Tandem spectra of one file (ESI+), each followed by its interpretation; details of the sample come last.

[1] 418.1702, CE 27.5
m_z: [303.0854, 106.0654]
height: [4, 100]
ion: [null, "C7H8N+"]
Ion formula C18H28NO10+; adduct and structure open. (p = 1.00).

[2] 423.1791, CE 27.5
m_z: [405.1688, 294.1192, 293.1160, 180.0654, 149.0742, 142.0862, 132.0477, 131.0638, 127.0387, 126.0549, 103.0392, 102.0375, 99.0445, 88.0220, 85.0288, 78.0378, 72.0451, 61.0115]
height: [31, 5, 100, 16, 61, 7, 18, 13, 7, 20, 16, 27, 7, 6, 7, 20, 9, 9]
ion: ["C17H29N2O7S+ loss of H2O", null, "C11H21N2O5S+ loss of C6H10O3", "C9H10NO3+", "C5H13N2OS+", "C7H12NO2+", "C5H10NOS+", "C5H11N2S+", "C6H7O3+", "C6H8NO2+", "C4H7O3+", "C4H8NS+", "C5H7O2+", "C3H6NS+", "C4H5O2+", "C2H8NS+", "C3H6NO+", "C2H5S+"]
Ion C17H31N2O8S+, likely [M+H]+ of C17H30N2O8S; structure open. (p = 0.98).
Structure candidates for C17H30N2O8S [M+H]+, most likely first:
- CC(C)(CO)C(O)C(=O)NCCC(=O)NCCSC(=O)CC(O)CCC(=O)O: 11%
- CC(O)(CC(=O)O)CC(=O)SCCNC(=O)CCNC(=O)C(O)C(C)(C)CO (in silico): 5%
- not listed: 84%

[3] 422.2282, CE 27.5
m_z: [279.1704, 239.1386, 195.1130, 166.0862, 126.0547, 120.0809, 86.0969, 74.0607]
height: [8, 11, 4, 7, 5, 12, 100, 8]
ion: ["C15H23N2O3+ loss of C6H9NO3", "C12H19N2O3+ loss of C9H13NO3", null, "C9H12NO2+", null, "C8H10N+", "C5H12N+", null]
Level 3: related to the [M+H]+ ion of 2-[(2R)-2-[(2R)-2-formamido-4-(methylsulfanyl)butanamido]-4-methylpentanamido]-3-phenylpropanoic acid, CSCCC(NC=O)C(=O)NC(CC(C)C)C(=O)NC(Cc1ccccc1)C(=O)O, with +O -S (-15.9772 Da). (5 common, 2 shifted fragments) So [M+H]+ of C21H31N3O6. Treat the relationship as a lead only. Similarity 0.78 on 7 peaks.

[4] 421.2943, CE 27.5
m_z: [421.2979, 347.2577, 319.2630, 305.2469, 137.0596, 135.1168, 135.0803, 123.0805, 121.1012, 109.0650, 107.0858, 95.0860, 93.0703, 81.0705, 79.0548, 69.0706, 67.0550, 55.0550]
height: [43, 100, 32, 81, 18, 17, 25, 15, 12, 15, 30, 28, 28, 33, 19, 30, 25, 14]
ion: ["precursor", "C22H35O3+ loss of C3H6O2", "C21H35O2+ loss of C4H6O3", "C20H33O2+ loss of C5H8O3", "C8H9O2+", "C10H15+", "C9H11O+", "C8H11O+", "C9H13+", "C7H9O+", "C8H11+", "C7H11+", "C7H9+", "C6H9+", "C6H7+", "C5H9+", "C5H7+", "C4H7+"]
Ion formula C25H41O5+; adduct and structure open. (p = 0.98).

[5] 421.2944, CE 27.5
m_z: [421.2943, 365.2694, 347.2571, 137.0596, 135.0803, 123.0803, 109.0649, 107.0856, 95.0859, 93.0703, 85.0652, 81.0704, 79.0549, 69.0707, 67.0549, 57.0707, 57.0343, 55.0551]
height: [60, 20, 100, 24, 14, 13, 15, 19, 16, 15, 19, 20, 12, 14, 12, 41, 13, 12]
ion: ["precursor", "C22H37O4+ loss of C3H4O", "C22H35O3+ loss of C3H6O2", "C8H9O2+", "C9H11O+", "C8H11O+", "C7H9O+", "C8H11+", "C7H11+", "C7H9+", "C5H9O+", "C6H9+", "C6H7+", "C5H9+", "C5H7+", "C4H9+", "C3H5O+", "C4H7+"]
Ion formula C25H41O5+; adduct and structure open. (p = 0.98).

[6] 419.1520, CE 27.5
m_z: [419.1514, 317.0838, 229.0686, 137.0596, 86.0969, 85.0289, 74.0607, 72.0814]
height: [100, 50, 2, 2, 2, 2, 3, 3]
ion: ["precursor", "C11H18NaO9+ loss of C5H10O2", "C8H14NaO6+ loss of C8H14O5", "C8H9O2+", null, null, null, null]
Ion C16H28NaO11+, likely [M+Na]+ of C16H28O11; structure open. (p = 0.95).
Structure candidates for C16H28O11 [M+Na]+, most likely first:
- CCC(C)C(=O)OC1OC(COC2OCC(O)C(O)C2O)C(O)C(O)C1O: 13%
- 1-(3-Methylbutanoyl)-6-apiosylglucose, CC(C)CC(=O)OC1OC(COC2OCC(O)(CO)C2O)C(O)C(O)C1O: 6%
- not listed: 81%

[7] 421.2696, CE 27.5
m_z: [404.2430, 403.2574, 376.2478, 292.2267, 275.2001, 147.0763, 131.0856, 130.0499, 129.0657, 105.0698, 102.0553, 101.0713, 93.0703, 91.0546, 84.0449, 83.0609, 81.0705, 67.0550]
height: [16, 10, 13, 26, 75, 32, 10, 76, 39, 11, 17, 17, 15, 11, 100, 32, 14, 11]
ion: [null, null, null, null, "C18H27O2+ loss of C5H10N2O3", "C5H11N2O3+", "C10H11+", "C5H8NO3+", "C5H9N2O2+", "C8H9+", "C4H8NO2+", "C4H9N2O+", "C7H9+", "C7H7+", "C4H6NO+", "C4H7N2+", "C6H9+", null]
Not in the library, but it fragments like FA 18:3 amide of glutamine offset by +13.9793 = +O -H2. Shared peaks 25, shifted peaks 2. Ion C23H37N2O5+, neutral C23H36N2O5. The link is tentative.

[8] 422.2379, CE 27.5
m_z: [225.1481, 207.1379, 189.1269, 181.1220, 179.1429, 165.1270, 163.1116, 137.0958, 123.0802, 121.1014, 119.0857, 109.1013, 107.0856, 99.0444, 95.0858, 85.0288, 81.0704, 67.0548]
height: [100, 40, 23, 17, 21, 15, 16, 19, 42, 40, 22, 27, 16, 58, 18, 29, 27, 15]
ion: ["C13H21O3+ loss of C6H15NO6", "C13H19O2+", "C13H17O+", "C11H17O2+", "C12H19O+", "C11H17O+", "C11H15O+", "C9H13O+", "C8H11O+", "C9H13+", "C9H11+", "C8H13+", "C8H11+", "C5H7O2+", "C7H11+", "C4H5O2+", "C6H9+", "C5H7+"]
Ion C19H36NO9+, likely [M+NH4]+ of C19H32O9; structure open. (p = 0.97).

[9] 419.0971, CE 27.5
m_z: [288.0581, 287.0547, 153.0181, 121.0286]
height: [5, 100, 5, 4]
ion: [null, "C15H11O6+ loss of C5H8O4", "C7H5O4+", "C7H5O2+"]
Level 2: Kaempferol-3-O-arabinoside | C20H18O10 | [M+H]+ | O=c1c(OC2OCC(O)C(O)C2O)c(-c2ccc(O)cc2)oc2cc(O)cc(O)c12 Alternative with the same formula: Juglanin (O=c1c(OC2OC(CO)C(O)C2O)c(-c2ccc(O)cc2)oc2cc(O)cc(O)c12).

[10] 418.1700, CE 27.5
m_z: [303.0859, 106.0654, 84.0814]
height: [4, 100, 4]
ion: [null, "C7H8N+", null]
Ion C18H28NO10+, likely [M+H]+ of C18H27NO10; structure open. (p = 0.98).

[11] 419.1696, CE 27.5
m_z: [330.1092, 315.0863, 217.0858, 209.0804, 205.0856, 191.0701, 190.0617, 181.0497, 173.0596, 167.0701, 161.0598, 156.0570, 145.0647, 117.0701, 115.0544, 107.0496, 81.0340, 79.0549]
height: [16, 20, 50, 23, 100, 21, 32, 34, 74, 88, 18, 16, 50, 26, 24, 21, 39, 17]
ion: ["C18H18O6+•", "C17H15O6+ loss of C5H12O2", "C13H13O3+", "C11H13O4+", "C12H13O3+", "C11H11O3+", null, "C9H9O4+", "C11H9O2+", "C9H11O3+", "C10H9O2+", "C11H8O+•", "C10H9O+", "C9H9+", "C9H7+", "C7H7O+", "C5H5O+", "C6H7+"]
syringaresinol, COc1cc(C2OCC3C(c4cc(OC)c(O)c(OC)c4)OCC23)cc(OC)c1O or a close isomer (C22H26O8, [M+H]+). (p = 0.91).
Structure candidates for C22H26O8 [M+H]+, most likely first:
- syringaresinol, COc1cc(C2OCC3C(c4cc(OC)c(O)c(OC)c4)OCC23)cc(OC)c1O: 47%
- COc1cc(O)cc(OC)c1C1OCC2C(c3c(OC)cc(O)cc3OC)OCC12: 4%
- not listed: 49%

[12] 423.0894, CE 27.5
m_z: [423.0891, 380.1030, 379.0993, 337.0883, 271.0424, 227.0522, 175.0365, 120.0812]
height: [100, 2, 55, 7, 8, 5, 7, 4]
ion: ["precursor", null, "C16H20NaO9+ loss of CO2", "C14H18NaO8+ loss of C3H2O3", "C9H12NaO8+ loss of C8H8O3", "C8H12NaO6+ loss of C9H8O5", "C8H8NaO3+", null]
Ion C17H20NaO11+, likely [M+Na]+ of C17H20O11; structure open. (p = 0.96).
Structure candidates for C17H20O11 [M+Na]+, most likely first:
- COC(=O)c1ccccc1OC1OC(COC(=O)CC(=O)O)C(O)C(O)C1O (in silico): 21%
- not listed: 79%

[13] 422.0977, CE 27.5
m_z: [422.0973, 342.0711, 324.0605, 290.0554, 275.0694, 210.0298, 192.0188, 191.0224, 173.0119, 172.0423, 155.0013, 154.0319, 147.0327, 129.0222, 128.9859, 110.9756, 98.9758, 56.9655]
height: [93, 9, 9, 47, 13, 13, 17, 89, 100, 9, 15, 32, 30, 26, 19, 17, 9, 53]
No confident match or formula.

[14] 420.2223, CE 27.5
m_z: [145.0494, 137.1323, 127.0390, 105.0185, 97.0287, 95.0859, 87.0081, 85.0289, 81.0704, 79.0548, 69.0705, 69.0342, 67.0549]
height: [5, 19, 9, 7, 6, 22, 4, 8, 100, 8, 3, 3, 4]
ion: ["C6H9O4+", "C10H17+", "C6H7O3+", "C3H5O4+", "C5H5O2+", "C7H11+", null, "C4H5O2+", "C6H9+", "C6H7+", null, null, "C5H7+"]
Ion C19H34NO9+, likely [M+NH4]+ of C19H30O9; structure open. (p = 0.98).
Structure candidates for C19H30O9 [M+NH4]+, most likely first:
- C=CC(C)(CCC=C(C)C)OC1OC(COC(=O)CC(=O)O)C(O)C(O)C1O: 44%
- CC(C)=CCCC(C)=CCOC1OC(COC(=O)CC(=O)O)C(O)C(O)C1O: 33%
- not listed: 23%

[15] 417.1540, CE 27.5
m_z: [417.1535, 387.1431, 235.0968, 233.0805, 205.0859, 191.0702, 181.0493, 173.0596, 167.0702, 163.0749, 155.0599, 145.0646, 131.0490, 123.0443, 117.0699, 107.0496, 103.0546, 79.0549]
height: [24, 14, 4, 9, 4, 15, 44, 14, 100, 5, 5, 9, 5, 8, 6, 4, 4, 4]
ion: ["precursor", "C21H23O7+ loss of CH2O", "C13H15O4+ loss of C9H10O4", "C13H13O4+ loss of C9H12O4", null, "C11H11O3+", "C9H9O4+", "C11H9O2+", "C9H11O3+", "C10H11O2+", null, "C10H9O+", "C9H7O+", "C7H7O2+", "C9H9+", "C7H7O+", "C8H7+", null]
Ion formula C22H25O8+; adduct and structure open. (p = 0.99).
Structure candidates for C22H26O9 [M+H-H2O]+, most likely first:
- Ciwujiatone, COc1cc(C(=O)C2COC(c3cc(OC)c(O)c(OC)c3)C2CO)cc(OC)c1O: 34%
- not listed: 66%

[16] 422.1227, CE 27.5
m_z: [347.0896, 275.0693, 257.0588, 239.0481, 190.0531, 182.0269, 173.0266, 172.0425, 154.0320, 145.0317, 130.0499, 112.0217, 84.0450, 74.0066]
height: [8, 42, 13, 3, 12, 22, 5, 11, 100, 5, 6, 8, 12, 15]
ion: ["C13H19N2O7S+ loss of C2H5NO2", "C10H15N2O5S+ loss of C5H9NO4", "C10H13N2O4S+ loss of C5H11NO5", null, "C7H12NO3S+", "C8H8NO2S+", "C7H9O3S+", "C7H10NO2S+", "C7H8NOS+", "C6H9O2S+", "C5H8NO3+", "C5H6NS+", "C4H6NO+", "C2H4NS+"]
Ion C15H24N3O9S+, likely [M+H]+ of C15H23N3O9S; structure open. (p = 0.93).

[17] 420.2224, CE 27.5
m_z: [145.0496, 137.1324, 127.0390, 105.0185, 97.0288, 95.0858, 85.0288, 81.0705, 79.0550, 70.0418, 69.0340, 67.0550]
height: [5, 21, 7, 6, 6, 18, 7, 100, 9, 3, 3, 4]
ion: ["C6H9O4+", "C10H17+", "C6H7O3+", "C3H5O4+", "C5H5O2+", "C7H11+", "C4H5O2+", "C6H9+", "C6H7+", null, null, "C5H7+"]
Ion C19H34NO9+, likely [M+NH4]+ of C19H30O9; structure open. (p = 0.97).
Structure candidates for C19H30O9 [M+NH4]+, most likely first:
- C=CC(C)(CCC=C(C)C)OC1OC(COC(=O)CC(=O)O)C(O)C(O)C1O: 44%
- CC(C)=CCCC(C)=CCOC1OC(COC(=O)CC(=O)O)C(O)C(O)C1O: 33%
- not listed: 23%

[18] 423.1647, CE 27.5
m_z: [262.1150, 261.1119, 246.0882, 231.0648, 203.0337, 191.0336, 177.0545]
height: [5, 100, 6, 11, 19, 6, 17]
ion: [null, "C15H17O4+ loss of C6H10O5", null, "C13H11O4+ loss of C8H16O5", "C11H7O4+", "C10H7O4+", "C10H9O3+"]
Ion C21H27O9+, likely [M+H]+ of C21H26O9; structure open. Likely class: Coumarins and derivatives. (p = 0.97).

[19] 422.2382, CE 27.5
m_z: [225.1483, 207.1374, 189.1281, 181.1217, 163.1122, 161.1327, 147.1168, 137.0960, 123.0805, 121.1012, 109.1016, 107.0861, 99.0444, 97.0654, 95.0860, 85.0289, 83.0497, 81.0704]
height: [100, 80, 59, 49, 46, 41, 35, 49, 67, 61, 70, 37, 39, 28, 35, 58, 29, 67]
ion: ["C13H21O3+ loss of C6H15NO6", "C13H19O2+", "C13H17O+", "C11H17O2+", "C11H15O+", "C12H17+", "C11H15+", "C9H13O+", "C8H11O+", "C9H13+", "C8H13+", "C8H11+", "C5H7O2+", "C6H9O+", "C7H11+", "C4H5O2+", "C5H7O+", "C6H9+"]
Ion C19H36NO9+, likely [M+NH4]+ of C19H32O9; structure open. (p = 0.98).

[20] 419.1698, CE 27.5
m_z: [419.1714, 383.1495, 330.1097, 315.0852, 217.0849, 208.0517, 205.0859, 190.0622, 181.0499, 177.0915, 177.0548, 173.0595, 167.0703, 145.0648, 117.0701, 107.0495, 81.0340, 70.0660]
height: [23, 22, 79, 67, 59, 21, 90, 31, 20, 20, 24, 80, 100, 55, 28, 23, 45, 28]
ion: ["precursor", "C22H23O6+ loss of 2 H2O", "C18H18O6+•", "C17H15O6+ loss of C5H12O2", null, "C14H8O2+•", "C12H13O3+", "C11H10O3+•", "C9H9O4+", "C11H13O2+", "C10H9O3+", "C11H9O2+", "C9H11O3+", "C10H9O+", "C9H9+", "C7H7O+", "C5H5O+", null]
C22H27O8+ fits the precursor and fragments; [M+H]+ of C22H26O8. Structure not assigned.

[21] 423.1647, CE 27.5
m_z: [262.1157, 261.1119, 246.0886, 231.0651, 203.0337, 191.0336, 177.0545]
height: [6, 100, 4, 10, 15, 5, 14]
ion: [null, "C15H17O4+ loss of C6H10O5", null, "C13H11O4+ loss of C8H16O5", "C11H7O4+", "C10H7O4+", "C10H9O3+"]
Ion C21H27O9+, likely [M+H]+ of C21H26O9; structure open. (p = 0.97).

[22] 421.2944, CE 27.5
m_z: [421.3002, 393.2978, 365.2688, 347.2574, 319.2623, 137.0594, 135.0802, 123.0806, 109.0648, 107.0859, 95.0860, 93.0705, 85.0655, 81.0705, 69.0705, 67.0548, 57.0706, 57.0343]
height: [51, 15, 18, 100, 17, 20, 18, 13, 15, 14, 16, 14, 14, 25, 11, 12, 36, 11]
Unassigned.

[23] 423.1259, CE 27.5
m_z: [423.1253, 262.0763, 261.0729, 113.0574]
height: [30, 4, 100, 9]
ion: ["precursor", null, "C12H14NaO5+ loss of C6H10O5", "C4H10NaO2+"]
Ion C18H24NaO10+, likely [M+Na]+ of C18H24O10; structure open. (p = 1.00).

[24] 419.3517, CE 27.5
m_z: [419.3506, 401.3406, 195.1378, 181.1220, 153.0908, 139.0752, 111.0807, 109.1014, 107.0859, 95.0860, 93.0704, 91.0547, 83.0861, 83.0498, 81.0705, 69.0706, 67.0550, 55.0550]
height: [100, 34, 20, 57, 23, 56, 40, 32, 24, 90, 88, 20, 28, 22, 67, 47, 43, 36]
ion: ["precursor", "C27H45O2+ loss of H2O", "C12H19O2+", "C11H17O2+", "C9H13O2+", "C8H11O2+", "C7H11O+", "C8H13+", "C8H11+", "C7H11+", "C7H9+", "C7H7+", "C6H11+", "C5H7O+", "C6H9+", "C5H9+", "C5H7+", "C4H7+"]
Ion formula C27H47O3+; adduct and structure open. (p = 0.99).

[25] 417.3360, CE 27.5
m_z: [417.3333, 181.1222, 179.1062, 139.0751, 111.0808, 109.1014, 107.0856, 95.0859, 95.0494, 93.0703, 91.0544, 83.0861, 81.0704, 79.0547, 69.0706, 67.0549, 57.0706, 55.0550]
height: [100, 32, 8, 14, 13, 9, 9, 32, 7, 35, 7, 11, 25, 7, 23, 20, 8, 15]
No confident match or formula.

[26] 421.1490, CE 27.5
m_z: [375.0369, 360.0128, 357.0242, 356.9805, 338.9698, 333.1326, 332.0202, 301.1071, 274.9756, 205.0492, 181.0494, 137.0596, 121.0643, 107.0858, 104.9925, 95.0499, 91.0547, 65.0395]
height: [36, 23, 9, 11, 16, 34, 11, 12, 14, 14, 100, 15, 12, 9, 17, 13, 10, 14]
ion: [null, null, null, null, null, "C18H21O6+ loss of C3H4O3", null, "C17H17O5+ loss of C4H8O4", null, "C11H9O4+", "C9H9O4+", "C8H9O2+", "C8H9O+", "C8H11+", null, "C6H7O+", "C7H7+", "C5H5+"]
Ion formula C21H25O9+; adduct and structure open. (p = 0.96).

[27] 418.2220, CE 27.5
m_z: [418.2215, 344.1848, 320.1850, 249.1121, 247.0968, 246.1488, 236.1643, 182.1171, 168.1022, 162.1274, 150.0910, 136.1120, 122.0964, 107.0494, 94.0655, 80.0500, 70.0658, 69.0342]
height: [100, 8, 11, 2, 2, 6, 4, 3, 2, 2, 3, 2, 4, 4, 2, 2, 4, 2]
ion: ["precursor", "C20H26NO4+ loss of C3H6O2", "C18H26NO4+ loss of C5H6O2", "C14H17O4+ loss of C9H15NO2", "C14H15O4+ loss of C9H17NO2", "C15H20NO2+ loss of C8H12O4", "C14H22NO2+ loss of C9H10O4", "C10H16NO2+", "C9H14NO2+", null, "C9H12NO+", "C9H14N+", "C8H12N+", null, "C6H8N+", "C5H6N+", "C4H8N+", "C4H5O+"]
Level 3: C23H31NO6 | [M+H]+ | C1CCN2C(C3CC(C)C(=O)O3)CCC2C2C(C)=C(c3oc(O)c(C)c3OC)OC12 or isomer.

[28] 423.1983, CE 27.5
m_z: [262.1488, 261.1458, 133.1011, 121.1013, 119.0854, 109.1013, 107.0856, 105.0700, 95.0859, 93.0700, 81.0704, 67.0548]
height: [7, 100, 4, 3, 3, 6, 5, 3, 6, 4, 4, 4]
ion: [null, "C14H22NaO3+ loss of C6H10O5", "C10H13+", null, null, "C8H13+", "C8H11+", null, "C7H11+", null, "C6H9+", null]
Ion C20H32NaO8+, likely [M+Na]+ of C20H32O8; structure open. (p = 0.98).

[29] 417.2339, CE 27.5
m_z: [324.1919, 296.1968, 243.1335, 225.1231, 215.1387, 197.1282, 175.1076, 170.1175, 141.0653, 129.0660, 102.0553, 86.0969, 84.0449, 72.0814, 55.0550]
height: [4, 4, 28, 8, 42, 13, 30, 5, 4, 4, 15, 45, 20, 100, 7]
ion: ["C16H26N3O4+ loss of C2H7NO3", "C15H26N3O3+ loss of C3H7NO4", "C11H19N2O4+ loss of C7H14N2O3", "C11H17N2O3+ loss of C7H16N2O4", "C10H19N2O3+", "C10H17N2O2+", "C7H15N2O3+", "C9H16NO2+", null, "C5H9N2O2+", "C4H8NO2+", "C5H12N+", "C4H6NO+", "C4H10N+", "C4H7+"]
Ion C18H33N4O7+, likely [M+H]+ of C18H32N4O7; structure open. (p = 1.00).

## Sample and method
Species named by the depositors: Clematis chinensis
Instrument: Q Exactive
Dataset: Reference metabolome of Clematis chinensis, several tissues, redundant spectra removed
